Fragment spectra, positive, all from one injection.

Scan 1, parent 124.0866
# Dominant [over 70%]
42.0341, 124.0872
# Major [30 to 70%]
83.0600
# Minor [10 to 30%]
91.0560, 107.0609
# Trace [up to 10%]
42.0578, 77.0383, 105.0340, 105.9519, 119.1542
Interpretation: Ion formula C6H10N3+; adduct and structure open.
Peak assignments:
  42.0341 C2H4N+ (loss of C4H6N2)
  83.0600 C4H7N2+ (loss of C2H3N)
  107.0609 C6H7N2+ (loss of NH3)
  124.0872 C6H10N3+ (precursor)

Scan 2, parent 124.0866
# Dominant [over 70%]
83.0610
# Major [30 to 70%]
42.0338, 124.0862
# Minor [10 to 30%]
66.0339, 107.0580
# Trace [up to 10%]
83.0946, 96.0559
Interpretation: Ion formula C6H10N3+; adduct and structure open.
Peak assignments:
  42.0338 C2H4N+ (loss of C4H6N2)
  66.0339 C4H4N+ (loss of C2H6N2)
  83.0610 C4H7N2+ (loss of C2H3N)
  96.0559 C4H6N3+ (loss of C2H4)
  124.0862 C6H10N3+ (precursor)

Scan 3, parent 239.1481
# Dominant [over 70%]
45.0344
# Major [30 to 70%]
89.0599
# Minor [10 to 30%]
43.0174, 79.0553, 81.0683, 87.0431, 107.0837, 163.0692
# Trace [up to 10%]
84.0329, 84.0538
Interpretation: C10H23O6+; most likely C10H22O6 as [M+H]+. No structure assigned.
Peak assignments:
  43.0174 C2H3O+
  45.0344 C2H5O+
  87.0431 C4H7O2+
  89.0599 C4H9O2+
Possible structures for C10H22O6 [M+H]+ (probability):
  pentaethylene glycol, OCCOCCOCCOCCOCCO: 0.49
  something else: 0.51

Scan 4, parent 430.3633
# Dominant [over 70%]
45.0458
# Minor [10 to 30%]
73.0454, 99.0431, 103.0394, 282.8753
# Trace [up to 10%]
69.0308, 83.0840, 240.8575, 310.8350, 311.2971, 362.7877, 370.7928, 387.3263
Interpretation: Not annotated.

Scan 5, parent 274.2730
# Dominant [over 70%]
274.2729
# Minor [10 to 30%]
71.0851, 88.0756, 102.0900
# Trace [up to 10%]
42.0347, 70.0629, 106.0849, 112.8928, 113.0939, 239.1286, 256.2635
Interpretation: Ion formula C16H36NO2+; adduct and structure open. Class: Fatty Acyls.
Peak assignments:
  71.0851 C5H11+
  256.2635 C16H34NO+ (loss of H2O)
  274.2729 C16H36NO2+ (precursor)

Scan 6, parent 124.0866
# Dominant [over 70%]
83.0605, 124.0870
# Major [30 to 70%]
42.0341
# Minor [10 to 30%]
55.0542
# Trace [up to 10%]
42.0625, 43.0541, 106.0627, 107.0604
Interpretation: Ion formula C6H10N3+; adduct and structure open.
Peak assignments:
  42.0341 C2H4N+ (loss of C4H6N2)
  43.0541 C3H7+ (loss of C3H3N3)
  55.0542 C4H7+ (loss of C2H3N3)
  83.0605 C4H7N2+ (loss of C2H3N)
  107.0604 C6H7N2+ (loss of NH3)
  124.0870 C6H10N3+ (precursor)

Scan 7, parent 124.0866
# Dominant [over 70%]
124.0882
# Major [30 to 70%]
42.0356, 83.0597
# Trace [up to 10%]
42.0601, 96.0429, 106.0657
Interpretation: Ion formula C6H10N3+; adduct and structure open. Class: Organonitrogen compounds.
Peak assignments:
  83.0597 C4H7N2+ (loss of C2H3N)
  124.0882 C6H10N3+ (precursor)

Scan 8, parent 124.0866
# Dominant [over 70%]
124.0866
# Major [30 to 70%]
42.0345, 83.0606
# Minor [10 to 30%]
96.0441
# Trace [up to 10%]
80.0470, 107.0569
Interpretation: Ion formula C6H10N3+; adduct and structure open.
Peak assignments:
  42.0345 C2H4N+ (loss of C4H6N2)
  83.0606 C4H7N2+ (loss of C2H3N)
  124.0866 C6H10N3+ (precursor)

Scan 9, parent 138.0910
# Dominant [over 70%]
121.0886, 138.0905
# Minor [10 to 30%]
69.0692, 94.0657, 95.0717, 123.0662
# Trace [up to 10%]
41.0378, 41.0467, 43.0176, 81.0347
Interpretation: Ion formula C8H12NO+; adduct and structure open.
Peak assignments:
  41.0378 C3H5+ (loss of C5H7NO)
  43.0176 C2H3O+ (loss of C6H9N)
  69.0692 C5H9+ (loss of C3H3NO)
  94.0657 C6H8N+ (loss of C2H4O)
  121.0886 C8H11N+•
  138.0905 C8H12NO+ (precursor)
Possible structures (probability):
  2,4,6-Trimethylpyridine 1-oxide, Cc1cc(C)[n+]([O-])c(C)c1 as [M+H]+: 0.24
  1-hydroxy-2,4,5-trimethylpyridin-1-ium, Cc1cc(C)[n+](O)cc1C as [M]+: 0.13
  1-hydroxy-2,3,6-trimethylpyridin-1-ium, Cc1ccc(C)[n+](O)c1C as [M]+: 0.09
  1-hydroxy-2,3,4-trimethylpyridin-1-ium, Cc1cc[n+](O)c(C)c1C as [M]+: 0.07
  2,3,5-trimethyl-1-oxidopyridin-1-ium, Cc1cc(C)c(C)[n+]([O-])c1 as [M+H]+: 0.04
  something else: 0.43

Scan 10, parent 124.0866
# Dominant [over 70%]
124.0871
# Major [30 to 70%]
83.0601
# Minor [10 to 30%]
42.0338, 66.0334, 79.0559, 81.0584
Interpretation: Ion formula C6H10N3+; adduct and structure open.
Peak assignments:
  42.0338 C2H4N+ (loss of C4H6N2)
  66.0334 C4H4N+ (loss of C2H6N2)
  83.0601 C4H7N2+ (loss of C2H3N)
  124.0871 C6H10N3+ (precursor)

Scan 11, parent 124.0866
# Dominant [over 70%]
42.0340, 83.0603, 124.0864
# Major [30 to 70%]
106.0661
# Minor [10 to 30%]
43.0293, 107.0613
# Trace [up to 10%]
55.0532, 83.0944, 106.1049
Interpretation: Ion formula C6H10N3+; adduct and structure open.
Peak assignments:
  42.0340 C2H4N+ (loss of C4H6N2)
  55.0532 C4H7+ (loss of C2H3N3)
  83.0603 C4H7N2+ (loss of C2H3N)
  107.0613 C6H7N2+ (loss of NH3)
  124.0864 C6H10N3+ (precursor)

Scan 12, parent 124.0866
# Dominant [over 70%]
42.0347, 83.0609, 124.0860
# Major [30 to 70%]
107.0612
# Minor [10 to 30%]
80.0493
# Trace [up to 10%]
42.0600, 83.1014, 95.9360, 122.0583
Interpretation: Ion formula C6H10N3+; adduct and structure open.
Peak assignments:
  42.0347 C2H4N+ (loss of C4H6N2)
  80.0493 C5H6N+ (loss of CH4N2)
  83.0609 C4H7N2+ (loss of C2H3N)
  107.0612 C6H7N2+ (loss of NH3)
  124.0860 C6H10N3+ (precursor)

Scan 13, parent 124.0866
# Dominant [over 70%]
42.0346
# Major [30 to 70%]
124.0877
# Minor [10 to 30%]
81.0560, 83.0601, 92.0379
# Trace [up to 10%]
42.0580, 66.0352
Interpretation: C6H10N3+; most likely C6H9N3 as [M+H]+. No structure assigned.
Peak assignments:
  42.0346 C2H4N+ (loss of C4H6N2)
  83.0601 C4H7N2+ (loss of C2H3N)
  92.0379 C5H4N2+•
  124.0877 C6H10N3+ (precursor)
Possible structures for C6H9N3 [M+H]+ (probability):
  2,4,6-trimethyl-1,3,5-triazine, Cc1nc(C)nc(C)n1: 0.15
  Cyanomethine, Cc1cc(N)nc(C)n1: 0.09
  2,5-dimethylpyrimidin-4-amine, Cc1ncc(C)c(N)n1: 0.03
  something else: 0.73

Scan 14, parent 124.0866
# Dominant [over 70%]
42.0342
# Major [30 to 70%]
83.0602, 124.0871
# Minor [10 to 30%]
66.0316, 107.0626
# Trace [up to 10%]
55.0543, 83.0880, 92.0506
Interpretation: Ion formula C6H10N3+; adduct and structure open.
Peak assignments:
  42.0342 C2H4N+ (loss of C4H6N2)
  55.0543 C4H7+ (loss of C2H3N3)
  83.0602 C4H7N2+ (loss of C2H3N)
  124.0871 C6H10N3+ (precursor)

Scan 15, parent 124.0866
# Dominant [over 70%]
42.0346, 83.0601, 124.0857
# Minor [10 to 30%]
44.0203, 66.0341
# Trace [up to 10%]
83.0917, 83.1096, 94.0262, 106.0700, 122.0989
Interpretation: Ion formula C6H10N3+; adduct and structure open.
Peak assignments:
  42.0346 C2H4N+ (loss of C4H6N2)
  66.0341 C4H4N+ (loss of C2H6N2)
  83.0601 C4H7N2+ (loss of C2H3N)
  124.0857 C6H10N3+ (precursor)

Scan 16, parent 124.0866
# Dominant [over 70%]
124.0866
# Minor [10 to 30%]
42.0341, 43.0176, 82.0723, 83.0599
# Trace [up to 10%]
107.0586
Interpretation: Ion formula C6H10N3+; adduct and structure open.
Peak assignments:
  42.0341 C2H4N+ (loss of C4H6N2)
  83.0599 C4H7N2+ (loss of C2H3N)
  124.0866 C6H10N3+ (precursor)

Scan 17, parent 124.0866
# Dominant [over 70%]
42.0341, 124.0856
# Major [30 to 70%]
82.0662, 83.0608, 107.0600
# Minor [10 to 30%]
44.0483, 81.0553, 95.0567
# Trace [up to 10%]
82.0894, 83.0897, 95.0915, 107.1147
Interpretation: Ion formula C6H10N3+; adduct and structure open.
Peak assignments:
  42.0341 C2H4N+ (loss of C4H6N2)
  44.0483 C2H6N+ (loss of C4H4N2)
  83.0608 C4H7N2+ (loss of C2H3N)
  107.0600 C6H7N2+ (loss of NH3)
  124.0856 C6H10N3+ (precursor)

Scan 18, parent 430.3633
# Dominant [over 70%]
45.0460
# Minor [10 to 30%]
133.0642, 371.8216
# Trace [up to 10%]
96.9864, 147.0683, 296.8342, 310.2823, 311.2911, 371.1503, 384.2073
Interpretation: No annotation.

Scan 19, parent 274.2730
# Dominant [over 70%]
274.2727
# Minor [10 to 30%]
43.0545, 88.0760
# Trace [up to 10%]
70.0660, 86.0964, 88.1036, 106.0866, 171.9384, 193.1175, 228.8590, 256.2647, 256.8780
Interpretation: Ion formula C16H36NO2+; adduct and structure open.
Peak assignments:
  43.0545 C3H7+
  70.0660 C4H8N+
  86.0964 C5H12N+
  88.0760 C4H10NO+
  106.0866 C4H12NO2+
  256.2647 C16H34NO+ (loss of H2O)
  274.2727 C16H36NO2+ (precursor)
Possible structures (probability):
  Palmitic acid, CCCCCCCCCCCCCCCC(=O)O as [M+NH4]+: 0.30
  Lauryldiethanolamine, CCCCCCCCCCCCN(CCO)CCO as [M+H]+: 0.28
  something else: 0.42

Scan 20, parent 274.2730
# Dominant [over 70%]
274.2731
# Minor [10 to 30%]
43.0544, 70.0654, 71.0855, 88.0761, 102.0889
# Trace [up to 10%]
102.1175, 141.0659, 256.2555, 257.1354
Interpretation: Ion formula C16H36NO2+; adduct and structure open.
Peak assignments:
  43.0544 C3H7+
  70.0654 C4H8N+
  71.0855 C5H11+
  88.0761 C4H10NO+
  274.2731 C16H36NO2+ (precursor)
Possible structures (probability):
  Palmitic acid, CCCCCCCCCCCCCCCC(=O)O as [M+NH4]+: 0.30
  Lauryldiethanolamine, CCCCCCCCCCCCN(CCO)CCO as [M+H]+: 0.13
  something else: 0.57

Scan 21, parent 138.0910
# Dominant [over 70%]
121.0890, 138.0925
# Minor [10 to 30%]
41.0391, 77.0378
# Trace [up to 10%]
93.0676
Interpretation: C8H12NO+; most likely C8H11NO as [M+H]+. No structure assigned.
Peak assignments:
  41.0391 C3H5+ (loss of C5H7NO)
  77.0378 C6H5+ (loss of C2H7NO)
  121.0890 C8H11N+•
  138.0925 C8H12NO+ (precursor)
Possible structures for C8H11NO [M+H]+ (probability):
  CC1=CCC(C=NO)=CC1: 0.41
  1-hydroxy-2-prop-2-enyl-4H-pyridine, C=CCC1=CCC=CN1O: 0.04
  something else: 0.55

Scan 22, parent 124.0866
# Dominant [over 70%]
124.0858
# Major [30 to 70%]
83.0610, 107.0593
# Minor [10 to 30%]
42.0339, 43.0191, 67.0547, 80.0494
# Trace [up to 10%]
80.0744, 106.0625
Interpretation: Ion formula C6H10N3+; adduct and structure open.
Peak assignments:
  42.0339 C2H4N+ (loss of C4H6N2)
  67.0547 C5H7+ (loss of CH3N3)
  80.0494 C5H6N+ (loss of CH4N2)
  83.0610 C4H7N2+ (loss of C2H3N)
  107.0593 C6H7N2+ (loss of NH3)
  124.0858 C6H10N3+ (precursor)

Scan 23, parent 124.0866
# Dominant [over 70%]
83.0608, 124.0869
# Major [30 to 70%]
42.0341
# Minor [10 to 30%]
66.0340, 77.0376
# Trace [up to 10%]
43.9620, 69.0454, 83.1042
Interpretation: Ion formula C6H10N3+; adduct and structure open.
Peak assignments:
  42.0341 C2H4N+ (loss of C4H6N2)
  66.0340 C4H4N+ (loss of C2H6N2)
  69.0454 C3H5N2+ (loss of C3H5N)
  83.0608 C4H7N2+ (loss of C2H3N)
  124.0869 C6H10N3+ (precursor)

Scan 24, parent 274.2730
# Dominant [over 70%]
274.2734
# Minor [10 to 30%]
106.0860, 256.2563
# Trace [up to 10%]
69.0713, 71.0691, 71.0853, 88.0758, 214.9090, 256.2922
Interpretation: Ion formula C16H36NO2+; adduct and structure open.
Peak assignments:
  71.0853 C5H11+
  88.0758 C4H10NO+
  106.0860 C4H12NO2+
  274.2734 C16H36NO2+ (precursor)
Possible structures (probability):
  Palmitic acid, CCCCCCCCCCCCCCCC(=O)O as [M+NH4]+: 0.30
  Lauryldiethanolamine, CCCCCCCCCCCCN(CCO)CCO as [M+H]+: 0.05
  Methyl pentadecanoate, CCCCCCCCCCCCCCC(=O)OC as [M+NH4]+: 0.03
  something else: 0.62

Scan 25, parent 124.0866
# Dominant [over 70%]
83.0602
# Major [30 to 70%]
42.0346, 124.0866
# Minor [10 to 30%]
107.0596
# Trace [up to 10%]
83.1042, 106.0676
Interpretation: Ion formula C6H10N3+; adduct and structure open.
Peak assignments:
  42.0346 C2H4N+ (loss of C4H6N2)
  83.0602 C4H7N2+ (loss of C2H3N)
  107.0596 C6H7N2+ (loss of NH3)
  124.0866 C6H10N3+ (precursor)

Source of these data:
Source: Homo sapiens
Instrument: 6545 Q-TOF LC/MS
Title: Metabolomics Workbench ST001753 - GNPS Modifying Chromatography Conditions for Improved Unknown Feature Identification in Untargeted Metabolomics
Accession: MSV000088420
